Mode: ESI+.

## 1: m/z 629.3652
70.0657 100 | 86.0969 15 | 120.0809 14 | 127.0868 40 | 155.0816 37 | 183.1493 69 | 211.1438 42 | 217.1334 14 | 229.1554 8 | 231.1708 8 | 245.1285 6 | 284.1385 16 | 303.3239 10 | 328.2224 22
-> Likely formula C32H48N6O7 ([M+H]+, ion C32H49N6O7+). Class: Polypeptides. RT = 2.5 min.
Assigned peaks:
- 70.0657: C4H8N+
- 86.0969: C5H12N+
- 120.0809: C8H10N+
- 127.0868: C6H11N2O+
- 155.0816: C7H11N2O2+
- 183.1493: C10H19N2O+
- 211.1438: C11H19N2O2+
- 217.1334: C13H17N2O+
- 229.1554: C11H21N2O3+
- 231.1708: C11H23N2O3+
- 245.1285: C14H17N2O2+
- 284.1385: C14H16N6O+•
- 303.3239: C15H39N6+
- 328.2224: C14H28N6O3+•
Structure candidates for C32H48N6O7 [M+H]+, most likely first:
- CCC(C)C(NC(=O)C1CCCN1C(=O)C(Cc1ccccc1)NC(=O)C1CCCN1C(=O)CN)C(=O)NC(C(=O)O)C(C)C 0.44
- CC(C)CC(NC(=O)C1CCCN1C(=O)C(Cc1ccccc1)NC(=O)C1CCCN1C(=O)CN)C(=O)NC(C(=O)O)C(C)C (in silico) 0.07
- not listed 0.49

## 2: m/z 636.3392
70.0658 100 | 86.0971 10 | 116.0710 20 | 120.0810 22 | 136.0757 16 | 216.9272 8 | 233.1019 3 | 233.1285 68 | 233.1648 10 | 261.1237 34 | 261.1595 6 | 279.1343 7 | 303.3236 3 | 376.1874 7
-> Likely formula C34H45N5O7 ([M+H]+, ion C34H46N5O7+). RT = 2.2 min.
Assigned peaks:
- 70.0658: C4H8N+
- 86.0971: C5H12N+
- 116.0710: C5H10NO2+
- 120.0810: C8H10N+
- 136.0757: C8H10NO+
- 233.1285: C13H17N2O2+
- 233.1648: C14H21N2O+
- 261.1237: C14H17N2O3+
- 261.1595: C15H21N2O2+
- 279.1343: C14H19N2O4+
- 376.1874: C19H26N3O5+
Structure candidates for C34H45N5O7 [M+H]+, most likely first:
- CCC(C)C(NC(=O)C(N)Cc1ccccc1)C(=O)N1CCCC1C(=O)NC(Cc1ccc(O)cc1)C(=O)N1CCCC1C(=O)O (in silico) 0.07
- CC(C)CC(NC(=O)C(N)Cc1ccccc1)C(=O)N1CCCC1C(=O)NC(Cc1ccc(O)cc1)C(=O)N1CCCC1C(=O)O (in silico) 0.03
- not listed 0.90

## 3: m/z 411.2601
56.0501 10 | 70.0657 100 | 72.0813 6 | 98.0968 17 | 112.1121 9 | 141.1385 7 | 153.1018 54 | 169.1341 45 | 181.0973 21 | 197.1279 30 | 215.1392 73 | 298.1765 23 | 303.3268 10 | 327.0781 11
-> Likely formula C20H34N4O5 ([M+H]+, ion C20H35N4O5+). Class: Polypeptides. RT = 1.5 min.
Assigned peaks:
- 56.0501: C3H6N+
- 70.0657: C4H8N+
- 72.0813: C4H10N+
- 98.0968: C6H12N+
- 112.1121: C7H14N+
- 141.1385: C8H17N2+
- 153.1018: C8H13N2O+
- 169.1341: C9H17N2O+
- 181.0973: C9H13N2O2+
- 215.1392: C10H19N2O3+
- 298.1765: C14H24N3O4+

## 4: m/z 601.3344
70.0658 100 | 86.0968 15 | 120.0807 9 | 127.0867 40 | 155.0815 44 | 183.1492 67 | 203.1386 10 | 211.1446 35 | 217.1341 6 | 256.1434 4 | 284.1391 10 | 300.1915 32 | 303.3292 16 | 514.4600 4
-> Likely formula C30H44N6O7 ([M+H]+, ion C30H45N6O7+). Class: Polypeptides. RT = 2.2 min.
Assigned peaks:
- 70.0658: C4H8N+
- 86.0968: C5H12N+
- 120.0807: C8H10N+
- 127.0867: C6H11N2O+
- 155.0815: C7H11N2O2+
- 183.1492: C10H19N2O+
- 211.1446: C11H19N2O2+
- 217.1341: C13H17N2O+
- 284.1391: C14H16N6O+•
- 300.1915: C12H24N6O3+•
Structure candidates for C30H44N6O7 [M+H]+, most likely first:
- CC(C)CC(NC(=O)C1CCCN1C(=O)C(Cc1ccccc1)NC(=O)C1CCCN1C(=O)CN)C(=O)NC(C)C(=O)O (in silico) 0.08
- CCC(C)C(NC(=O)C1CCCN1C(=O)C(Cc1ccccc1)NC(=O)C1CCCN1C(=O)CN)C(=O)NC(C)C(=O)O (in silico) 0.04
- not listed 0.88

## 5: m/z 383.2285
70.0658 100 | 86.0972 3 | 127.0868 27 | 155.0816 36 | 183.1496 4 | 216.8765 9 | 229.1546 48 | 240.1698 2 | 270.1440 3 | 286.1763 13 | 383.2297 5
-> Likely formula C18H30N4O5 ([M+H]+, ion C18H31N4O5+). Class: Polypeptides. RT = 2.6 min.
Assigned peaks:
- 70.0658: C4H8N+
- 127.0868: C6H11N2O+
- 155.0816: C7H11N2O2+
- 183.1496: C10H19N2O+
- 229.1546: C11H21N2O3+
- 286.1763: C13H24N3O4+ loss of C5H7NO
- 383.2297: C18H31N4O5+ precursor
Structure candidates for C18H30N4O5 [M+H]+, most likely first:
- CC(C)CC(NC(=O)C1CCCN1C(=O)C1CCCN1C(=O)CN)C(=O)O (in silico) 0.10
- CCC(C)C(NC(=O)C1CCCN1C(=O)C1CCCN1C(=O)CN)C(=O)O (in silico) 0.06
- not listed 0.84

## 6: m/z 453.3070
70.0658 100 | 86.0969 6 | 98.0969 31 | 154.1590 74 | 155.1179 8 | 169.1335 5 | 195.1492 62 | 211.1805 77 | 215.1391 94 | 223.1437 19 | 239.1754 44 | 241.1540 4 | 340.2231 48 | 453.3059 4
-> Likely formula C23H40N4O5 ([M+H]+, ion C23H41N4O5+). RT = 2.1 min.
Assigned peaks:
- 70.0658: C4H8N+
- 86.0969: C5H12N+
- 98.0969: C6H12N+
- 154.1590: C10H20N+
- 155.1179: C8H15N2O+
- 169.1335: C9H17N2O+
- 195.1492: C11H19N2O+
- 211.1805: C12H23N2O+
- 215.1391: C10H19N2O3+
- 223.1437: C12H19N2O2+
- 239.1754: C13H23N2O2+
- 340.2231: C17H30N3O4+
- 453.3059: C23H41N4O5+ precursor

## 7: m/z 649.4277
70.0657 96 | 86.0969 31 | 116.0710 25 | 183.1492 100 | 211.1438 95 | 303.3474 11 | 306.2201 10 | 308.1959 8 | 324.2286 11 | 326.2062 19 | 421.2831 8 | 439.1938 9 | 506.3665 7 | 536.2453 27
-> Likely formula C33H56N6O7 ([M+H]+, ion C33H57N6O7+). Class: Polypeptides. RT = 2.7 min.
Assigned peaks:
- 70.0657: C4H8N+
- 86.0969: C5H12N+
- 116.0710: C5H10NO2+
- 183.1492: C10H19N2O+
- 211.1438: C11H19N2O2+
- 306.2201: C19H30O3+•
- 324.2286: C17H30N3O3+
- 439.1938: C18H27N6O7+

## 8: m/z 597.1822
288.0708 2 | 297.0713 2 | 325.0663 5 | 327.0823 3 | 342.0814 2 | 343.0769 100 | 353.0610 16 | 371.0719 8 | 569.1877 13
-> No confident match or formula. RT = 1.7 min

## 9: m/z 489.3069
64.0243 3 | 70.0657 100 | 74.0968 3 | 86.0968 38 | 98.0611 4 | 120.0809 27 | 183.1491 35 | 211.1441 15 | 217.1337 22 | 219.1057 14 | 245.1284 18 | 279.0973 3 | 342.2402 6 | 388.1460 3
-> Likely formula C26H40N4O5 ([M+H]+, ion C26H41N4O5+). RT = 2.5 min.
Assigned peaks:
- 70.0657: C4H8N+
- 86.0968: C5H12N+
- 120.0809: C8H10N+
- 183.1491: C10H19N2O+
- 211.1441: C11H19N2O2+
- 217.1337: C13H17N2O+
- 219.1057: C16H13N+•
- 245.1284: C14H17N2O2+
- 342.2402: C17H32N3O4+
Structure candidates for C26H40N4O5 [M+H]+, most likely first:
- CCC(C)C(NC(=O)C(NC(=O)C1CCCN1C(=O)C(N)Cc1ccccc1)C(C)CC)C(=O)O (in silico) 0.08
- CCC(C)C(NC(=O)C1CCCN1C(=O)C(N)Cc1ccccc1)C(=O)NC(CC(C)C)C(=O)O (in silico) 0.04
- CCC(C)C(NC(=O)C(CC(C)C)NC(=O)C1CCCN1C(=O)C(N)Cc1ccccc1)C(=O)O (in silico) 0.03
- not listed 0.85

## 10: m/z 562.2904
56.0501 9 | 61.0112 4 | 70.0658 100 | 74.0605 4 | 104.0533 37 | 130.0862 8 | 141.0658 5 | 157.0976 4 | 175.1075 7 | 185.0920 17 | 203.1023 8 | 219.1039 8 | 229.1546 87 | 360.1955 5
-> Likely formula C24H43N5O8S ([M+H]+, ion C24H44N5O8S+). RT = 1.8 min.
Assigned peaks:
- 56.0501: C3H6N+
- 70.0658: C4H8N+
- 74.0605: C3H8NO+
- 104.0533: C4H10NS+
- 130.0862: C6H12NO2+
- 141.0658: C6H9N2O2+
- 157.0976: C7H13N2O2+
- 175.1075: C7H15N2O3+
- 185.0920: C8H13N2O3+
- 203.1023: C8H15N2O4+
- 229.1546: C11H21N2O3+
- 360.1955: C16H30N3O4S+
Structure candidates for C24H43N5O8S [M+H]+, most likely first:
- CSCCC(NC(=O)C(NC(=O)C(N)C(C)O)C(C)O)C(=O)N1CCCC1C(=O)NC(CC(C)C)C(=O)O (in silico) 0.07
- CCC(C)C(NC(=O)C1CCCN1C(=O)C(CCSC)NC(=O)C(NC(=O)C(N)C(C)O)C(C)O)C(=O)O (in silico) 0.05
- not listed 0.88

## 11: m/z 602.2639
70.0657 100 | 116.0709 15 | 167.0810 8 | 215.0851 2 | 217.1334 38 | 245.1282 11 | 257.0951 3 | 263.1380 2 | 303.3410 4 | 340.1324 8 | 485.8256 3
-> Likely formula C29H39N5O7S ([M+H]+, ion C29H40N5O7S+). Class: Polypeptides. RT = 2.5 min.
Assigned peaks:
- 70.0657: C4H8N+
- 116.0709: C5H10NO2+
- 217.1334: C13H17N2O+
Structure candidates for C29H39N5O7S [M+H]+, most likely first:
- CSCCC(NC(=O)C1CCC(=O)N1)C(=O)N1CCCC1C(=O)NC(Cc1ccccc1)C(=O)N1CCCC1C(=O)O (in silico) 0.21
- not listed 0.79

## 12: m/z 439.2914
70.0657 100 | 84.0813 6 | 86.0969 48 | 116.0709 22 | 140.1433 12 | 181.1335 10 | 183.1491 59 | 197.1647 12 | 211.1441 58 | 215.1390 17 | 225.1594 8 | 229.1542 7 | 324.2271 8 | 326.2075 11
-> Likely formula C22H38N4O5 ([M+H]+, ion C22H39N4O5+). Class: Polypeptides. RT = 2.0 min.
Assigned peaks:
- 70.0657: C4H8N+
- 84.0813: C5H10N+
- 86.0969: C5H12N+
- 116.0709: C5H10NO2+
- 140.1433: C9H18N+
- 181.1335: C10H17N2O+
- 183.1491: C10H19N2O+
- 197.1647: C11H21N2O+
- 211.1441: C11H19N2O2+
- 215.1390: C10H19N2O3+
- 225.1594: C12H21N2O2+
- 326.2075: C16H28N3O4+
Structure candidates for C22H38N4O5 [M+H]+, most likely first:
- CC(C)CC(N)C(=O)N1CCCC1C(=O)N1CCCC1C(=O)NC(CC(C)C)C(=O)O 0.04
- CCC(C)C(NC(=O)C1CCCN1C(=O)C1CCCN1C(=O)C(N)CC(C)C)C(=O)O (in silico) 0.04
- CCC(C)C(N)C(=O)N1CCCC1C(=O)N1CCCC1C(=O)NC(C(=O)O)C(C)CC (in silico) 0.03
- CCC(C)C(N)C(=O)N1CCCC1C(=O)N1CCCC1C(=O)NC(CC(C)C)C(=O)O (in silico) 0.03
- not listed 0.86

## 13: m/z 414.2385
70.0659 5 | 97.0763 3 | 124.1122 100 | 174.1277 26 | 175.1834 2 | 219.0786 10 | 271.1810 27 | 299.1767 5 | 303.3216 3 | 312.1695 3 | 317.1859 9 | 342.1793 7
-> Formula C23H31N3O4 ([M+H]+), rings plus double bonds: 10. No structure assigned. RT = 2.1 min.
Assigned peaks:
- 70.0659: C4H8N+
- 124.1122: C8H14N+
- 174.1277: C12H16N+
- 271.1810: C17H23N2O+
- 299.1767: C18H23N2O2+
- 317.1859: C18H25N2O3+ loss of C5H7NO

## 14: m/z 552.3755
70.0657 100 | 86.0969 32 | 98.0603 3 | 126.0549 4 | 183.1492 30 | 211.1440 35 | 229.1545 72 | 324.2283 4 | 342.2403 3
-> Likely formula C28H49N5O6 ([M+H]+, ion C28H50N5O6+). Class: Carboxylic acids and derivatives. RT = 2.6 min.
Assigned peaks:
- 70.0657: C4H8N+
- 86.0969: C5H12N+
- 183.1492: C10H19N2O+
- 211.1440: C11H19N2O2+
- 229.1545: C11H21N2O3+
- 324.2283: C17H30N3O3+
Structure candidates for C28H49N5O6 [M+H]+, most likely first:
- CC(C)CC(N)C(=O)N1CCCC1C(=O)NC(CC(C)C)C(=O)N1CCCC1C(=O)NC(CC(C)C)C(=O)O 0.22
- CCC(C)C(N)C(=O)N1CCCC1C(=O)NC(C(=O)N1CCCC1C(=O)NC(C(=O)O)C(C)CC)C(C)CC (in silico) 0.14
- not listed 0.64

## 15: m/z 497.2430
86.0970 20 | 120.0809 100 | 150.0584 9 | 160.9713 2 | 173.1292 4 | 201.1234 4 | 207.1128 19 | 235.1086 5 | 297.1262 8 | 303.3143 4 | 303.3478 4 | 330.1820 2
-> Likely formula C23H36N4O6S ([M+H]+, ion C23H37N4O6S+). Class: Polypeptides. RT = 2.1 min.
Assigned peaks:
- 86.0970: C5H12N+
- 120.0809: C8H10N+
- 150.0584: C5H12NO2S+
- 201.1234: C9H17N2O3+
- 207.1128: C11H15N2O2+
- 235.1086: C12H15N2O3+
Structure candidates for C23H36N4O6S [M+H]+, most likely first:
- CSCCC(NC(=O)C(Cc1ccccc1)NC(=O)C(CO)NC(=O)C(N)CC(C)C)C(=O)O (in silico) 0.17
- CCC(C)C(N)C(=O)NC(CO)C(=O)NC(Cc1ccccc1)C(=O)NC(CCSC)C(=O)O (in silico) 0.06
- not listed 0.77

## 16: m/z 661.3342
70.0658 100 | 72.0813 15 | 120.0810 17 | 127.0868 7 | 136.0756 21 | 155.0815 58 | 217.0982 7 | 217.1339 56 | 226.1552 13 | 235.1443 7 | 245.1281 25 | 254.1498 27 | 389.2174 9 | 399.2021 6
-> Likely formula C35H44N6O7 ([M+H]+, ion C35H45N6O7+). RT = 2.7 min.
Assigned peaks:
- 70.0658: C4H8N+
- 72.0813: C4H10N+
- 120.0810: C8H10N+
- 127.0868: C6H11N2O+
- 136.0756: C8H10NO+
- 155.0815: C7H11N2O2+
- 217.0982: C12H13N2O2+
- 217.1339: C13H17N2O+
- 226.1552: C11H20N3O2+
- 235.1443: C13H19N2O2+
- 245.1281: C12H15N5O+•
- 254.1498: C12H20N3O3+
Structure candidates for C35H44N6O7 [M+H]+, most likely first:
- CC(C)C1NC(=O)CNC(=O)C2CCCN2C(=O)C(Cc2ccccc2)NC(=O)C2CCCN2C(=O)C(Cc2ccc(O)cc2)NC1=O (in silico) 0.13
- not listed 0.87

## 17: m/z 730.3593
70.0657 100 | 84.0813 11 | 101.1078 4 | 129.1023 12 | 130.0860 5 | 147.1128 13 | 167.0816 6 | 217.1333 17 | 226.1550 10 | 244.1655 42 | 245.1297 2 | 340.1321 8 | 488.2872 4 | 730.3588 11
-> Likely formula C35H51N7O8S ([M+H]+, ion C35H52N7O8S+). Class: Carboxylic acids and derivatives. RT = 2.0 min.
Assigned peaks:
- 70.0657: C4H8N+
- 84.0813: C5H10N+
- 129.1023: C6H13N2O+
- 130.0860: C6H12NO2+
- 147.1128: C6H15N2O2+
- 167.0816: C8H11N2O2+
- 217.1333: C13H17N2O+
- 226.1550: C11H20N3O2+
- 244.1655: C11H22N3O3+
- 730.3588: C35H52N7O8S+ precursor

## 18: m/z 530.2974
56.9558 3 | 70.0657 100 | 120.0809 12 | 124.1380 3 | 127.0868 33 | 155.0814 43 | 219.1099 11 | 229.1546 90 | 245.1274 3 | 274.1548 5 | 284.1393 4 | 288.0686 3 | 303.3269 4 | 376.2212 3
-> Likely formula C27H39N5O6 ([M+H]+, ion C27H40N5O6+). Class: Polypeptides. RT = 2.4 min.
Assigned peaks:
- 70.0657: C4H8N+
- 120.0809: C8H10N+
- 127.0868: C6H11N2O+
- 155.0814: C7H11N2O2+
- 219.1099: C7H15N4O4+
- 229.1546: C11H21N2O3+
- 274.1548: C15H20N3O2+
- 284.1393: C16H18N3O2+
Structure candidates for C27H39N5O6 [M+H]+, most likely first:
- CCC(C)C(NC(=O)C1CCCN1C(=O)C(Cc1ccccc1)NC(=O)C1CCCN1C(=O)CN)C(=O)O 0.49
- CC(C)CC(NC(=O)C1CCCN1C(=O)C(Cc1ccccc1)NC(=O)C1CCCN1C(=O)CN)C(=O)O 0.21
- not listed 0.30

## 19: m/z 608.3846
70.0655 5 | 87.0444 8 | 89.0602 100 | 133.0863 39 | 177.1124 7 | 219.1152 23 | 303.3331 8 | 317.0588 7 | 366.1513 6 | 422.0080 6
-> C26H54O14, seen as [M+NH4]+; assigned to HO-PEG13-OH, OCCOCCOCCOCCOCCOCCOCCOCCOCCOCCOCCOCCOCCO. Class: Organooxygen compounds. RT = 1.9 min.
Assigned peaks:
- 87.0444: C4H7O2+
- 89.0602: C4H9O2+
- 133.0863: C6H13O3+
- 177.1124: C8H17O4+
Structure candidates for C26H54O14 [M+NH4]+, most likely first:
- HO-PEG13-OH, OCCOCCOCCOCCOCCOCCOCCOCCOCCOCCOCCOCCOCCO 0.94
- not listed 0.06

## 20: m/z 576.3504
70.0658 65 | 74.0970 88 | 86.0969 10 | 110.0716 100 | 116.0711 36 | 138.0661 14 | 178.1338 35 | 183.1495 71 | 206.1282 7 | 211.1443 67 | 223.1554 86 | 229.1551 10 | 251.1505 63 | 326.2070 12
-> Likely formula C28H45N7O6 ([M+H]+, ion C28H46N7O6+). RT = 1.7 min.
Assigned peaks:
- 70.0658: C4H8N+
- 74.0970: C4H12N+
- 86.0969: C5H12N+
- 110.0716: C5H8N3+
- 116.0711: C5H10NO2+
- 138.0661: C6H8N3O+
- 178.1338: C10H16N3+
- 183.1495: C10H19N2O+
- 211.1443: C11H19N2O2+
- 229.1551: C11H21N2O3+
- 326.2070: C14H26N6O3+•
Structure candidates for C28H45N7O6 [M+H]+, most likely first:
- CC(C)CC(NC(=O)C1CCCN1C(=O)C(CC(C)C)NC(=O)C(N)Cc1cnc[nH]1)C(=O)N1CCCC1C(=O)O 0.30
- CC(C)CC(N)C(=O)NC(Cc1cnc[nH]1)C(=O)N1CCCC1C(=O)NC(CC(C)C)C(=O)N1CCCC1C(=O)O (in silico) 0.04
- not listed 0.66

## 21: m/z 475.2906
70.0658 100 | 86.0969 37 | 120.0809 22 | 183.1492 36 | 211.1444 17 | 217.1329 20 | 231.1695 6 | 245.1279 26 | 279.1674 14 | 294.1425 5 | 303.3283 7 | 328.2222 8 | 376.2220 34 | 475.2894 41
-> Likely formula C25H38N4O5 ([M+H]+, ion C25H39N4O5+). Class: Polypeptides. RT = 2.3 min.
Assigned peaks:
- 70.0658: C4H8N+
- 86.0969: C5H12N+
- 120.0809: C8H10N+
- 183.1492: C10H19N2O+
- 211.1444: C11H19N2O2+
- 279.1674: C10H23N4O5+
- 475.2894: C25H39N4O5+ precursor
Structure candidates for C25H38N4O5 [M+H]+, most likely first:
- CCC(C)C(NC(=O)C1CCCN1C(=O)C(N)Cc1ccccc1)C(=O)NC(C(=O)O)C(C)C 0.08
- CC(C)CC(NC(=O)C1CCCN1C(=O)C(N)Cc1ccccc1)C(=O)NC(C(=O)O)C(C)C (in silico) 0.07
- not listed 0.85

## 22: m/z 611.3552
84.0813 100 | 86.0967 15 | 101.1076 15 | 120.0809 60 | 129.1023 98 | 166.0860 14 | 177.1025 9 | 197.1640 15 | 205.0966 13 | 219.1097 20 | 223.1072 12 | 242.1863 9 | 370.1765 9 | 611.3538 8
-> Likely formula C32H46N6O6 ([M+H]+, ion C32H47N6O6+). Class: Polypeptides. RT = 2.3 min.
Assigned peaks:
- 84.0813: C5H10N+
- 86.0967: C5H12N+
- 101.1076: C5H13N2+
- 120.0809: C8H10N+
- 129.1023: C6H13N2O+
- 166.0860: C9H12NO2+
- 177.1025: C10H13N2O+
- 205.0966: C9H11N5O+•
- 219.1097: C7H15N4O4+
- 223.1072: C9H13N5O2+•
- 242.1863: C12H24N3O2+
- 370.1765: C20H24N3O4+
- 611.3538: C32H47N6O6+ precursor

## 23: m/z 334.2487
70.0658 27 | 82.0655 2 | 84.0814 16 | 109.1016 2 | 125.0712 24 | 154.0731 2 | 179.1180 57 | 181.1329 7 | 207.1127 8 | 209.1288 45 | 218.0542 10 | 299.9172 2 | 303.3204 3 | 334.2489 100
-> C19H32N3O2+ fits the precursor and fragments; [M+H]+ of C19H31N3O2. Structure not assigned. RT = 1.9 min.
Assigned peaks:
- 70.0658: C4H8N+
- 84.0814: C5H10N+
- 109.1016: C8H13+
- 125.0712: C6H9N2O+
- 179.1180: C10H15N2O+
- 207.1127: C11H15N2O2+
- 209.1288: C11H17N2O2+
- 334.2489: C19H32N3O2+ precursor

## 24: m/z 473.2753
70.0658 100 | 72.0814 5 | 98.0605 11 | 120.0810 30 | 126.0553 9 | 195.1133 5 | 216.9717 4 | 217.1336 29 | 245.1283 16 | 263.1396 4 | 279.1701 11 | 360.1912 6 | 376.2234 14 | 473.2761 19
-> Likely formula C25H36N4O5 ([M+H]+, ion C25H37N4O5+). RT = 2.7 min.
Assigned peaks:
- 70.0658: C4H8N+
- 72.0814: C4H10N+
- 98.0605: C5H8NO+
- 120.0810: C8H10N+
- 126.0553: C6H8NO2+
- 195.1133: C10H15N2O2+
- 217.1336: C13H17N2O+
- 245.1283: C14H17N2O2+
- 279.1701: C15H23N2O3+
- 376.2234: C20H30N3O4+ loss of C5H7NO
- 473.2761: C25H37N4O5+ precursor
Structure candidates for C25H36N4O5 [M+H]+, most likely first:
- CC(C)CC(NC(=O)C(Cc1ccccc1)NC(=O)C1CCCN1C(=O)C1CCCN1)C(=O)O (in silico) 0.16
- CCC(C)C(NC(=O)C(Cc1ccccc1)NC(=O)C1CCCN1C(=O)C1CCCN1)C(=O)O (in silico) 0.07
- not listed 0.77

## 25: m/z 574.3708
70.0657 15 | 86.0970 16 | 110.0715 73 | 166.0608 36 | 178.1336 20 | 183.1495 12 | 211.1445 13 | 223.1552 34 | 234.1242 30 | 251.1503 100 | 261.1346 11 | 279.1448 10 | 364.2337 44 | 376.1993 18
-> Likely formula C29H47N7O5 ([M+H]+, ion C29H48N7O5+). RT = 2.7 min.
Assigned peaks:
- 70.0657: C4H8N+
- 86.0970: C5H12N+
- 110.0715: C5H8N3+
- 166.0608: C7H8N3O2+
- 178.1336: C10H16N3+
- 183.1495: C10H19N2O+
- 211.1445: C11H19N2O2+
- 234.1242: C12H16N3O2+
- 251.1503: C12H19N4O2+
- 261.1346: C13H17N4O2+
- 376.1993: C18H26N5O4+

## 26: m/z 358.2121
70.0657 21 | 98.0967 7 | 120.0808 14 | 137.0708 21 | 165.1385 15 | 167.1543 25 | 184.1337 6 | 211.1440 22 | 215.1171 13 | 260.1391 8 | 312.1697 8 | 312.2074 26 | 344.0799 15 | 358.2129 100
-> Ion formula probably C20H28N3O3+. RT = 1.8 min.
Assigned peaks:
- 70.0657: C4H8N+
- 98.0967: C6H12N+
- 120.0808: C8H10N+
- 137.0708: C7H9N2O+
- 165.1385: C10H17N2+
- 167.1543: C10H19N2+
- 184.1337: C10H18NO2+
- 211.1440: C11H19N2O2+
- 260.1391: C14H18N3O2+ loss of C6H10O
- 312.2074: C19H26N3O+ loss of CH2O2
- 358.2129: C20H28N3O3+ precursor

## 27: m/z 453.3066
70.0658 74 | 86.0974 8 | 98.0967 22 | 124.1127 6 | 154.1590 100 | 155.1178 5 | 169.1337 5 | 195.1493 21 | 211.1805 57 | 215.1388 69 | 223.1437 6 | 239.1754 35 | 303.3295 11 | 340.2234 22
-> Likely formula C23H40N4O5 ([M+H]+, ion C23H41N4O5+). RT = 2.6 min.
Assigned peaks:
- 70.0658: C4H8N+
- 86.0974: C5H12N+
- 98.0967: C6H12N+
- 124.1127: C8H14N+
- 154.1590: C10H20N+
- 155.1178: C8H15N2O+
- 169.1337: C9H17N2O+
- 195.1493: C11H19N2O+
- 211.1805: C12H23N2O+
- 215.1388: C10H19N2O3+
- 239.1754: C13H23N2O2+
- 340.2234: C17H30N3O4+

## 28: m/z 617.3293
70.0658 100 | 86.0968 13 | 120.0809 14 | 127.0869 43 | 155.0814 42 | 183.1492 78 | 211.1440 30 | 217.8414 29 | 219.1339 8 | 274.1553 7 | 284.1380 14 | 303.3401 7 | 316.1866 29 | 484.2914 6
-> Likely formula C30H44N6O8 ([M+H]+, ion C30H45N6O8+). Class: Polypeptides. RT = 2.0 min.
Assigned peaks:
- 70.0658: C4H8N+
- 86.0968: C5H12N+
- 120.0809: C8H10N+
- 127.0869: C6H11N2O+
- 155.0814: C7H11N2O2+
- 183.1492: C10H19N2O+
- 211.1440: C11H19N2O2+
- 219.1339: C9H19N2O4+
- 274.1553: C15H20N3O2+
- 484.2914: C25H42NO8+
Structure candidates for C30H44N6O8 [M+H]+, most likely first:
- CC(C)CC(NC(=O)C1CCCN1C(=O)C(Cc1ccccc1)NC(=O)C1CCCN1C(=O)CN)C(=O)NC(CO)C(=O)O (in silico) 0.08
- CCC(C)C(NC(=O)C1CCCN1C(=O)C(Cc1ccccc1)NC(=O)C1CCCN1C(=O)CN)C(=O)NC(CO)C(=O)O (in silico) 0.08
- not listed 0.84

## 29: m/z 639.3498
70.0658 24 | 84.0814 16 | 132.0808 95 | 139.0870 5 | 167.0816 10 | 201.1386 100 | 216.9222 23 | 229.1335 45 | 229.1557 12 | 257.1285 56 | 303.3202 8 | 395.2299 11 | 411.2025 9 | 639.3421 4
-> Likely formula C33H46N6O7 ([M+H]+, ion C33H47N6O7+). RT = 2.4 min.
Assigned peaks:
- 70.0658: C4H8N+
- 84.0814: C5H10N+
- 132.0808: C9H10N+
- 139.0870: C7H11N2O+
- 167.0816: C8H11N2O2+
- 201.1386: C13H17N2+
- 229.1335: C14H17N2O+
- 229.1557: C11H21N2O3+
- 257.1285: C15H17N2O2+
- 395.2299: C19H31N4O5+

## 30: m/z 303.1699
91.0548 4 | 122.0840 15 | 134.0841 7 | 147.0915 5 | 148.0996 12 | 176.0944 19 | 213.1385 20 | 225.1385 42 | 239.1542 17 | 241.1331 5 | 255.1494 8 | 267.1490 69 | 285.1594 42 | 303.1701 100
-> Likely formula C17H22N2O3 ([M+H]+, ion C17H23N2O3+). RT = 2.5 min.
Assigned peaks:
- 91.0548: C7H7+
- 122.0840: C7H10N2+•
- 147.0915: C9H11N2+
- 148.0996: C9H12N2+•
- 176.0944: C10H12N2O+•
- 213.1385: C14H17N2+ loss of C3H6O3
- 225.1385: C15H17N2+ loss of C2H6O3
- 239.1542: C16H19N2+ loss of CH2O2 + H2O
- 255.1494: C16H19N2O+ loss of CH4O2
- 267.1490: C17H19N2O+ loss of 2 H2O
- 303.1701: C17H23N2O3+ precursor

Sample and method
Sample origin: Staphylococcus
MS platform: Q Exactive HF
Preparation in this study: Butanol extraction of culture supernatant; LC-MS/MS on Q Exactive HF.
Medium: TSB
Project: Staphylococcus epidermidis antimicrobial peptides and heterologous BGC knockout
